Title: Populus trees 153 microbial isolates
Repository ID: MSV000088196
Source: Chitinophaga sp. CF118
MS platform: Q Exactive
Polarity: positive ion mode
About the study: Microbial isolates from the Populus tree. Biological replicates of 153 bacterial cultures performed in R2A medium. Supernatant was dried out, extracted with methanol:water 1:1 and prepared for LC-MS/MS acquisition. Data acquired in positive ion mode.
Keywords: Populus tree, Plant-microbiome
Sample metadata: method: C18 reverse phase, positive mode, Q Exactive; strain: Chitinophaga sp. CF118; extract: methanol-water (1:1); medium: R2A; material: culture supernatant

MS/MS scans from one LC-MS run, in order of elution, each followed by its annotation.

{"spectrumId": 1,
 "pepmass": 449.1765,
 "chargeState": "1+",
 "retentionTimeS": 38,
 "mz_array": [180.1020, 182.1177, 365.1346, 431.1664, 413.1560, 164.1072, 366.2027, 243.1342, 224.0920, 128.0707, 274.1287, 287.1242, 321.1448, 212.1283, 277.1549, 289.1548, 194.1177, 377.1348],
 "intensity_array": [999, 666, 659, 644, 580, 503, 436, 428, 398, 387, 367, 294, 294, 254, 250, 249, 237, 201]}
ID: Ion C18H29N2O11+, likely [M+H]+ of C18H28N2O11; structure open. (p = 0.90).
Peak formulas, by exact mass: m/z 128.0707 C6H10NO2+ | m/z 164.1072 C10H14NO+ | m/z 180.1020 C10H14NO2+ | m/z 182.1177 C10H16NO2+ | m/z 194.1177 C11H16NO2+ | m/z 212.1283 C11H18NO3+ | m/z 224.0920 C11H14NO4+ | m/z 243.1342 C11H19N2O4+ | m/z 274.1287 C12H20NO6+ | m/z 277.1549 C15H21N2O3+ | m/z 287.1242 C12H19N2O6+ | m/z 289.1548 C16H21N2O3+ | m/z 321.1448 C16H21N2O5+ | m/z 365.1346 C17H21N2O7+ (loss of CH8O4) | m/z 377.1348 C18H21N2O7+ (loss of H8O4) | m/z 413.1560 C18H25N2O9+ (loss of 2 H2O) | m/z 431.1664 C18H27N2O10+ (loss of H2O)

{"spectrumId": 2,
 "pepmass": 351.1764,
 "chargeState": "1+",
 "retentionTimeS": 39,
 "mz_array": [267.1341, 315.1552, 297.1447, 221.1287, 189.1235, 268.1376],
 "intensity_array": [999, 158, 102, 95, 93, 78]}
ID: Ion C14H27N2O8+, likely [M+H]+ of C14H26N2O8; structure open. Class: Carboxylic acids and derivatives. (p = 0.96).
Peak formulas, by exact mass: m/z 189.1235 C8H17N2O3+ | m/z 221.1287 C12H17N2O2+ | m/z 267.1341 C13H19N2O4+ (loss of CH8O4) | m/z 297.1447 C14H21N2O5+ (loss of 3 H2O) | m/z 315.1552 C14H23N2O6+ (loss of 2 H2O)

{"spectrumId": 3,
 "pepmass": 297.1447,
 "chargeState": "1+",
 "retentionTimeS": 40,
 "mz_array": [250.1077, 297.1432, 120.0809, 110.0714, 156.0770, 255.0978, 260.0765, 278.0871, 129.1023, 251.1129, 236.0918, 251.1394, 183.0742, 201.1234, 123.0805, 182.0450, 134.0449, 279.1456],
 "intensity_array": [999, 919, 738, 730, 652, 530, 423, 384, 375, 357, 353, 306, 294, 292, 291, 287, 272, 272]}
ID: The ion is C14H21N2O5+. This ion alone may not settle the call. (p = 0.92).
Peak formulas, by exact mass: m/z 123.0805 C8H11O+ | m/z 134.0449 C4H8NO4+ | m/z 182.0450 C8H8NO4+ | m/z 201.1234 C9H17N2O3+ (loss of C5H4O2) | m/z 236.0918 C12H14NO4+ (loss of C2H7NO) | m/z 250.1077 C13H16NO4+ (loss of CH5NO) | m/z 251.1394 C13H19N2O3+ (loss of CH2O2) | m/z 255.0978 C11H15N2O5+ (loss of C3H6) | m/z 297.1432 C14H21N2O5+ (precursor)

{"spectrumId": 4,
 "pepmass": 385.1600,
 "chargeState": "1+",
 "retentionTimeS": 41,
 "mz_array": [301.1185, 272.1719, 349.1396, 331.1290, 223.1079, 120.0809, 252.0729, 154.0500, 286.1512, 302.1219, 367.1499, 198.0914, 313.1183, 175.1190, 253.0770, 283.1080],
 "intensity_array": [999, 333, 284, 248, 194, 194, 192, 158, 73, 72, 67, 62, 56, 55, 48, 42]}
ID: Ion C17H25N2O8+, likely [M+H]+ of C17H24N2O8; structure open. Class: Carboxylic acids and derivatives. (p = 0.91).
Ranked candidates for C17H24N2O8 [M+H]+: 0.11 O=C(CNCC(=O)C(O)C(O)C(O)CO)NC(Cc1ccccc1)C(=O)O (in silico) | 0.89 other
Peak formulas, by exact mass: m/z 154.0500 C7H8NO3+ | m/z 198.0914 C13H12NO+ | m/z 223.1079 C11H15N2O3+ | m/z 283.1080 C16H15N2O3+ | m/z 301.1185 C16H17N2O4+ (loss of CH8O4) | m/z 313.1183 C17H17N2O4+ (loss of H8O4) | m/z 331.1290 C17H19N2O5+ (loss of 3 H2O) | m/z 349.1396 C17H21N2O6+ (loss of 2 H2O) | m/z 367.1499 C17H23N2O7+ (loss of H2O)

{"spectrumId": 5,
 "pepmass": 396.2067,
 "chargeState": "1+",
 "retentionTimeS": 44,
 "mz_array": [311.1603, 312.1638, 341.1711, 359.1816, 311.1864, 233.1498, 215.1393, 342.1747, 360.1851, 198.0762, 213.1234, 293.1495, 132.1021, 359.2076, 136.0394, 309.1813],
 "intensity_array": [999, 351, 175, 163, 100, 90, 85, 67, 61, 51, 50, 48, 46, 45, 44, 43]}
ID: Not annotated.

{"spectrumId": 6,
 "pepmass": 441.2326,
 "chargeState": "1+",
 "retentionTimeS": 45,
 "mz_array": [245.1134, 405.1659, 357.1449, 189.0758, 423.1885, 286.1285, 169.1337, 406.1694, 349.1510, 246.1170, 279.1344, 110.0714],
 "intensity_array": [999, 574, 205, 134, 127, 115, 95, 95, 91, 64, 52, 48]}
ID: Ion C20H33N4O7+, likely [M+H]+ of C20H32N4O7; structure open. Class: Polypeptides. (p = 0.96).
Ranked candidates for C20H32N4O7 [M+H]+: 0.14 CC(C)C(NC(=O)C1CCCN1)C(=O)N1CCCC1C(=O)NC(CCC(=O)O)C(=O)O (in silico) | 0.86 other
Peak formulas, by exact mass: m/z 110.0714 C5H8N3+ | m/z 169.1337 C9H17N2O+ | m/z 189.0758 C8H13O5+ | m/z 245.1134 C10H17N2O5+ | m/z 279.1344 C14H19N2O4+ | m/z 286.1285 C13H20NO6+

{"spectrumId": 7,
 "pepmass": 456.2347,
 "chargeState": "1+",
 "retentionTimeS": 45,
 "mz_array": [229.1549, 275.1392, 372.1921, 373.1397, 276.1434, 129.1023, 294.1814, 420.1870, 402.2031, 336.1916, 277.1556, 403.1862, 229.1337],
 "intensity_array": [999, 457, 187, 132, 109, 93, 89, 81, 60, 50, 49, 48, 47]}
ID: Ion C21H34N3O8+, likely [M+H]+ of C21H33N3O8; structure open. (p = 0.95).
Peak formulas, by exact mass: m/z 229.1337 C14H17N2O+ | m/z 229.1549 C11H21N2O3+ | m/z 275.1392 C15H19N2O3+ | m/z 277.1556 C15H21N2O3+ | m/z 294.1814 C15H24N3O3+ | m/z 336.1916 C17H26N3O4+ | m/z 372.1921 C20H26N3O4+ (loss of CH8O4) | m/z 402.2031 C21H28N3O5+ (loss of 3 H2O) | m/z 403.1862 C21H27N2O6+ (loss of 2 H2O + NH3)

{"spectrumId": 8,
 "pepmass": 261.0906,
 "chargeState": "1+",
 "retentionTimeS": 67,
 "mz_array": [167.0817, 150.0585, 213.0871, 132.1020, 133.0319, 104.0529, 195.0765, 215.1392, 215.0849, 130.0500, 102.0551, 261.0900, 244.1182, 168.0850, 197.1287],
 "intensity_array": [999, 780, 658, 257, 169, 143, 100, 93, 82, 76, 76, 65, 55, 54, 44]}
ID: Ion C10H17N2O4S+, likely [M+H]+ of C10H16N2O4S; structure open. Class: Carboxylic acids and derivatives. (p = 0.98).
Peak formulas, by exact mass: m/z 102.0551 C4H8NO2+ | m/z 104.0529 C4H10NS+ | m/z 130.0500 C5H8NO3+ | m/z 132.1020 C6H14NO2+ | m/z 133.0319 C5H9O2S+ | m/z 150.0585 C5H12NO2S+ | m/z 167.0817 C8H11N2O2+ (loss of C2H6O2S) | m/z 195.0765 C9H11N2O3+ (loss of CH6OS) | m/z 197.1287 C10H17N2O2+ (loss of O2S) | m/z 213.0871 C9H13N2O4+ (loss of CH4S) | m/z 215.0849 C9H15N2O2S+ (loss of CH2O2) | m/z 261.0900 C10H17N2O4S+ (precursor)

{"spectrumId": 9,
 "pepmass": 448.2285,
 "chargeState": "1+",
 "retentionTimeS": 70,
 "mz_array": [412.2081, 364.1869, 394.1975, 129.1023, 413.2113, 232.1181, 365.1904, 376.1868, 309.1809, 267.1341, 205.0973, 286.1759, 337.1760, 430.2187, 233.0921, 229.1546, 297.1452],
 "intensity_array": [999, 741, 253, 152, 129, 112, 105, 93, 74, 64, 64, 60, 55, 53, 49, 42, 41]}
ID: Ion C19H34N3O9+, likely [M+H]+ of C19H33N3O9; structure open. (p = 0.96).
Peak formulas, by exact mass: m/z 205.0973 C11H13N2O2+ | m/z 229.1546 C11H21N2O3+ | m/z 232.1181 C10H18NO5+ | m/z 233.0921 C12H13N2O3+ | m/z 267.1341 C13H19N2O4+ | m/z 286.1759 C13H24N3O4+ | m/z 297.1452 C14H21N2O5+ | m/z 309.1809 C16H25N2O4+ | m/z 337.1760 C17H25N2O5+ | m/z 364.1869 C18H26N3O5+ (loss of CH8O4) | m/z 376.1868 C19H26N3O5+ (loss of H8O4) | m/z 394.1975 C19H28N3O6+ (loss of 3 H2O) | m/z 412.2081 C19H30N3O7+ (loss of 2 H2O) | m/z 430.2187 C19H32N3O8+ (loss of H2O)

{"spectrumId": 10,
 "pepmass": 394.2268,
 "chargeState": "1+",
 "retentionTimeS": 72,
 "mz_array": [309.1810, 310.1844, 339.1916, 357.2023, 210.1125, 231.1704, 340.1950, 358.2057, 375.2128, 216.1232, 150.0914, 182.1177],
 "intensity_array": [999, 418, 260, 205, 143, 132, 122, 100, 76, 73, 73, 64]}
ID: Not annotated.

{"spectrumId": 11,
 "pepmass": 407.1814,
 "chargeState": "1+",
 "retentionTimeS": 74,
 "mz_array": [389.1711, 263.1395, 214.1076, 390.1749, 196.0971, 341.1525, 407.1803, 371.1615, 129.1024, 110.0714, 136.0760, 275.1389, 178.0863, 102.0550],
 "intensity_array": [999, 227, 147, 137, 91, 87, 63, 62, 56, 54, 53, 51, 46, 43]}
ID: Ion C20H27N2O7+, likely [M+H]+ of C20H26N2O7; structure open. (p = 0.72).
Peak formulas, by exact mass: m/z 102.0550 C4H8NO2+ | m/z 136.0760 C8H10NO+ | m/z 178.0863 C10H12NO2+ | m/z 196.0971 C10H14NO3+ | m/z 214.1076 C10H16NO4+ | m/z 263.1395 C14H19N2O3+ | m/z 275.1389 C15H19N2O3+ | m/z 371.1615 C20H23N2O5+ (loss of 2 H2O) | m/z 389.1711 C20H25N2O6+ (loss of H2O) | m/z 407.1803 C20H27N2O7+ (precursor)

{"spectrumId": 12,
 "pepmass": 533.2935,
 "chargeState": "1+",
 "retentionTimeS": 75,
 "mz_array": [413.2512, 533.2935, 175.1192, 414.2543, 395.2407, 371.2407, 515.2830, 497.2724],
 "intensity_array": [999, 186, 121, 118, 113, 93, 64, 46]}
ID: Unassigned.
